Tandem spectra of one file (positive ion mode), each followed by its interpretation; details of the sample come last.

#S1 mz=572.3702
124.9993 8 C2H6O4P+
184.0711 100 C5H15NO4P+
185.0767 8
572.3704 67 precursor
Assignment: Lipid: LPC 22:4 (C30H54NO7P, [M+H]+). tR 469 s.

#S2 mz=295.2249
81.0697 11 C6H9+
91.0532 5 C7H7+
93.0666 5
95.0828 6
99.0804 31 C6H11O+ loss of C12H20O2
131.0815 6
135.1172 8
147.1148 6 C11H15+ loss of C7H16O3
149.1273 8
151.1105 17 C10H15O+ loss of C8H16O2
161.1320 15 C12H17+ loss of C6H14O3
177.1267 6 C12H17O+ loss of C6H14O2
179.1429 25 C12H19O+ loss of C6H12O2
241.1885 6
277.2142 100 C18H29O2+ loss of H2O
278.2196 34
279.2260 8
295.2264 36 precursor
Assignment: Composition C18H31O3+; not identified further. (p = 1.00). tR 472 s.

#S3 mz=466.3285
75.0422 2 C3H7O2+
95.0827 3
98.9840 3 H4O4P+
109.1020 3
111.1163 3 C8H15+
142.0228 4
155.0082 5 C3H8O5P+
173.0197 9 C3H10O6P+
225.1767 3
327.2771 4
327.2905 4
405.2716 3 C21H42O5P+ loss of C2H7NO
423.2851 29 C21H44O6P+ loss of C2H5N
424.2887 5
448.3189 14
449.3162 4
464.3130 5
466.3279 100 precursor
Assignment: Composition C23H49NO6P+; not identified further. Class: Glycerophospholipids. (p = 0.95). tR 473 s.

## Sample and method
Species: Mus musculus
Instrument: maXis
Preparation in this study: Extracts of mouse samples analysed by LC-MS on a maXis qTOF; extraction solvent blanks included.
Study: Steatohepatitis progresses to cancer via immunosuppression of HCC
